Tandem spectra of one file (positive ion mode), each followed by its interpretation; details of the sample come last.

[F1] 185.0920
93.0452 24 C5H5N2+ (C3H8O3 lost)
94.0526 13 C5H6N2+•
94.0637 11
95.0613 34
104.0490 10 C7H6N+ (CH7NO3 lost)
106.0525 10 C6H6N2+•
107.0609 54 C6H7N2+ (C2H6O3 lost)
108.0674 13 C6H8N2+•
111.0557 24 C5H7N2O+ (C3H6O2 lost)
119.0601 74 C7H7N2+ (CH6O3 lost)
120.0656 12
121.0762 100 C7H9N2+ (CH2O2 + H2O lost)
122.0781 16
123.0581 19
124.0632 13 C6H8N2O+•
131.0604 28 C8H7N2+ (3 H2O lost)
137.0712 14 C7H9N2O+ (CH4O2 lost)
138.0571 7
149.0704 53 C8H9N2O+ (2 H2O lost)
150.0729 8
156.0699 9
167.0838 12
-> C8H13N2O3+; most likely C8H12N2O3 as [M+H]+. No structure assigned. Likely class: Diazines. Confidence 0.99. It comes off at 0.3 min.
Structure candidates for C8H12N2O3 [M+H]+, most likely first: 4-pyrazin-2-ylbutane-1,2,3-triol, OCC(O)C(O)Cc1cnccn1 (0.49); 3-[3-(hydroxymethyl)pyrazin-2-yl]propane-1,2-diol, OCc1nccnc1CC(O)CO (0.04); other (0.47)

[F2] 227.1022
70.0659 33 C4H8N+
84.0444 59 C4H6NO+
116.0704 43 C5H10NO2+
122.0600 16 C7H8NO+
122.0826 12
123.0534 16
125.0709 51 C6H9N2O+
126.0529 14
136.0753 15 C8H10NO+ (C2H5NO3 lost)
137.0603 16 C8H9O2+ (C2H6N2O2 lost)
138.0787 26 C7H10N2O+•
139.0866 13 C7H11N2O+ (C3H4O3 lost)
150.0555 13 C8H8NO2+ (C2H7NO2 lost)
151.0860 19 C8H11N2O+ (C2H4O3 lost)
164.0688 19
165.0740 14
166.0858 10 C9H12NO2+ (CH3NO2 lost)
179.0906 12
180.0677 10
180.1021 19
181.0970 100 C9H13N2O2+ (CH2O2 lost)
209.0954 17
-> C10H15N2O4+; most likely C10H14N2O4 as [M+H]+. No structure assigned. Likely class: Carboxylic acids and derivatives. Confidence 0.97. It comes off at 0.5 min.

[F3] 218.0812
107.0713 5
108.0456 4
120.0790 3
130.0650 6 C9H8N+ (C3H4O3 lost)
131.0515 4
131.0723 3 C9H9N+•
132.0786 3
138.0544 4 C7H8NO2+ (C5H4O lost)
144.0803 16 C10H10N+ (C2H2O3 lost)
145.0883 4 C10H11N+•
146.0928 6
151.0623 12 C8H9NO2+•
169.0379 3
172.0759 15 C11H10NO+ (CH2O2 lost)
173.0816 6
174.0923 11
175.0629 5 C10H9NO2+•
175.0935 3
176.0685 4
188.0706 17 C11H10NO2+ (CH2O lost)
190.0868 10 C11H12NO2+ (CO lost)
218.0813 100 precursor
-> C12H12NO3+; most likely C12H11NO3 as [M+H]+. No structure assigned. Confidence 0.82. It comes off at 0.5 min.

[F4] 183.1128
79.0551 10 C6H7+
96.0450 5 C5H6NO+ (C4H9NO lost)
107.0599 17 C6H7N2+ (C3H8O2 lost)
108.0683 71 C6H8N2+•
109.0765 89 C6H9N2+ (C3H6O2 lost)
115.0527 5
121.0762 68 C7H9N2+ (C2H6O2 lost)
122.0842 23 C7H10N2+•
123.0933 9
124.0506 24
131.0621 14
132.0682 100 C8H8N2+•
133.0744 17
135.0923 20 C8H11N2+ (CH4O2 lost)
136.0733 8
137.1083 7
139.0754 10 C8H11O2+ (CH4N2 lost)
145.0736 34
146.0822 21
147.0902 71
164.0711 7
165.1013 30 C9H13N2O+ (H2O lost)
-> C9H15N2O2+; most likely C9H14N2O2 as [M+H]+. No structure assigned. Confidence 0.97. It comes off at 0.9 min.

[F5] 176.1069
81.0338 20 C5H5O+ (C6H9N lost)
96.0445 7 C5H6NO+ (C6H8 lost)
103.0544 8 C8H7+ (C3H7NO lost)
106.0657 13 C7H8N+ (C4H6O lost)
107.0734 17 C7H9N+•
108.0446 9 C6H6NO+ (C5H8 lost)
109.0527 9 C6H7NO+•
117.0553 4
118.0629 4
120.0805 85 C8H10N+ (C3H4O lost)
121.0856 10
122.0580 3
127.0260 20
132.0797 29 C9H10N+ (C2H4O lost)
133.0510 17
133.0854 7
134.0598 80 C8H8NO+ (C3H6 lost)
135.0615 6
146.0601 27 C9H8NO+ (C2H6 lost)
148.1099 4
160.0741 4
176.1070 100 precursor
-> The ion is C11H14NO+. Confidence 1.00. It comes off at 1.2 min.

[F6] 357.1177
89.0389 4
111.0458 6
117.0330 8 C8H5O+
123.0443 52 C7H7O2+
135.0434 24 C8H7O2+
136.0576 4
137.0596 5 C8H9O2+
145.0275 14 C9H5O2+
163.0388 100
164.0421 14
165.0546 47 C9H9O3+
166.0580 4
268.1096 3
-> C16H21O9+; most likely C16H20O9 as [M+H]+. No structure assigned. Confidence 0.98. It comes off at 1.4 min.

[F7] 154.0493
76.0200 4
94.0287 19 C5H4NO+ (C2H4O2 lost)
95.0321 3
112.0394 100 C5H6NO2+ (C2H2O lost)
113.0414 6
140.0348 8 C6H6NO3+ (CH2 lost)
152.1059 15
-> C7H8NO3+; most likely C7H7NO3 as [M+H]+. No structure assigned. Confidence 0.97. It comes off at 1.5 min.

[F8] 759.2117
163.0386 10
388.1021 2
391.0994 100 C17H20NaO9+
392.1043 21
393.1078 5
572.1446 3
-> The ion is C34H40NaO18+. Likely class: Organooxygen compounds. Confidence 0.97. It comes off at 3.0 min.

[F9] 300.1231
172.0773 2
173.0821 2
184.0748 1 C12H10NO+
187.0620 2
200.1059 3 C13H14NO+
201.1096 4
218.1171 1 C13H16NO2+ (C4H2O2 lost)
228.1022 4 C14H14NO2+ (C3H4O2 lost)
229.1038 2
230.1176 1 C14H16NO2+ (C3H2O2 lost)
244.1349 4
254.1183 2 C16H16NO2+ (CH2O2 lost)
258.0792 2
259.0861 1
270.0770 4 C15H12NO4+ (C2H6 lost)
272.1266 2 C16H18NO3+ (CO lost)
282.1096 3
284.0921 20 C16H14NO4+ (CH4 lost)
285.0990 17 C16H15NO4+•
286.1014 2
298.1067 3
300.1230 100 precursor
-> C17H18NO4+; most likely C17H17NO4 as [M+H]+. No structure assigned. Confidence 0.95. It comes off at 3.0 min.
Structure candidates for C17H17NO4 [M+H]+, most likely first: Cc1c(-c2cc3cc(N(C)C)ccc3o2)oc(=O)c(C)c1O (0.29); Cereolactam, Cc1cc(O)c2c3c(c(O)c4c(c13)OC(C)C4(C)C)NC2=O (0.07); CCNc1ccc2oc(-c3oc(=O)c(C)c(O)c3C)cc2c1 (0.03); other (0.61)

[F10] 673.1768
145.0284 2
163.0388 100
164.0421 12
181.0492 10 C9H9O4+
337.0917 13 C16H17O8+
338.0943 3
-> The ion is C32H33O16+. Confidence 0.99. It comes off at 3.4 min.

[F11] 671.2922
147.0437 18 C9H7O2+
148.0423 3
163.0388 6
173.0615 3
213.0913 6 C14H13O2+
255.1371 2
267.1407 2
293.1530 22 C20H21O2+
294.1566 4
311.1648 26 C20H23O3+
312.1684 5
329.1754 100 C20H25O4+
330.1776 25
331.1820 3
347.1842 14 C20H27O5+
348.1885 5
491.2272 6 C26H35O9+
668.2545 3
669.2347 2
-> C32H47O15+; most likely C32H46O15 as [M+H]+. No structure assigned. Confidence 0.91. It comes off at 3.7 min.

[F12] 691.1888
86.0958 5
110.0716 12
135.0457 6
137.0600 5 C8H9O2+
145.0266 6
156.0776 50
159.0913 26
163.0382 100
164.0433 9
193.1141 4
207.0705 9
209.0787 9
240.0962 12
324.1459 6
325.1245 7
325.1836 5
342.1576 17
343.1599 5
353.1818 8
688.2578 7
689.2551 10
689.3318 6
-> C32H35O17+; most likely C32H34O17 as [M+H]+. No structure assigned. Confidence 0.91. It comes off at 3.7 min.
Structure candidates for C32H34O17 [M+H]+, most likely first: O=C(C=Cc1ccc(O)c(O)c1)OC1CC(O)(C(=O)OC2(C(=O)O)CC(O)C(O)C(OC(=O)C=Cc3ccc(O)c(O)c3)C2)CC(O)C1O (0.18); other (0.82)

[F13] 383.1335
89.0390 2
117.0349 12
135.0447 9 C8H7O2+
145.0280 66 C9H5O2+
146.0312 6
149.0599 8 C9H9O2+
163.0385 71
164.0428 5
177.0544 100 C10H9O3+
178.0569 8
383.1319 3 precursor
-> C18H23O9+; most likely C18H22O9 as [M+H]+. No structure assigned. Confidence 0.92. It comes off at 3.8 min.
Structure candidates for C18H22O9 [M+H]+, most likely first: Ethyl chlorogenate, CCOC(=O)C1(O)CC(O)C(O)C(OC(=O)C=Cc2ccc(O)c(O)c2)C1 (0.44); Ethyl 4-O-caffeoylquinate, CCOC(=O)C1(O)CC(O)C(OC(=O)C=Cc2ccc(O)c(O)c2)C(O)C1 (0.06); COC(=O)C1(O)CC(O)C(OC(=O)C=Cc2ccc(O)c(OC)c2)C(O)C1 (0.03); other (0.47)

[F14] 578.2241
86.0960 6 C5H12N+
120.0807 21 C8H10N+
130.0644 9 C9H8N+
132.0796 11
159.0923 100 C10H11N2+
160.0946 21
163.0405 15
183.1120 7 C9H15N2O2+
187.0857 9 C11H11N2O+
197.1289 14 C10H17N2O2+
225.1230 7 C11H17N2O3+
231.1128 15 C13H15N2O2+
303.0986 40 C15H15N2O5+
304.1036 11
320.1233 8 C15H18N3O5+
333.0609 9
407.2321 7
445.1834 7
576.1881 9
576.2356 9
576.2993 8
576.3682 15
-> C29H32N5O8+; most likely C29H31N5O8 as [M+H]+. No structure assigned. Confidence 0.92. It comes off at 4.3 min.
Structure candidates for C29H31N5O8 [M+H]+, most likely first: O=C(O)CC(NC(=O)C(Cc1c[nH]c2ccccc12)NC(=O)C(Cc1ccccc1)NC(=O)C1CCC(=O)N1)C(=O)O (in silico) (0.12); other (0.88)

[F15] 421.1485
117.0342 4
135.0442 15 C8H7O2+
145.0257 8
163.0395 100
164.0429 12
165.0662 6
241.1063 17 C12H17O5+
419.1925 4
421.1466 5 precursor
-> The ion is C21H25O9+. Confidence 0.99. It comes off at 4.4 min.

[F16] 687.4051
163.0369 4
177.0559 5
207.0661 3 C12H7N4+
224.1058 3
295.1537 3
355.1151 3
357.2031 28
491.2834 5
544.3474 6
590.3557 12 C30H48N5O7+ (C3H8NNaO lost)
591.3602 3
685.2285 3
685.3109 3
687.4055 100 precursor
-> C33H56N6NaO8+; most likely C33H56N6O8 as [M+Na]+. No structure assigned. Another ion of the same compound would help confirm this. Confidence 0.90. It comes off at 4.9 min.

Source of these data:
Source given for the study: food metagenome
Mass spectrometer: maXis
Study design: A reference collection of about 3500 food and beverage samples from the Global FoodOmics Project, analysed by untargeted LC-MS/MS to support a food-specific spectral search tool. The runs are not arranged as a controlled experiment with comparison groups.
Run details: extract: ethanol; method: C18 RP-UHPLC, Bruker maXis Impact Q-TOF, positive mode LC-MS/MS; material: food and beverage
Title: Global Foodomics dataset 3500
Accession: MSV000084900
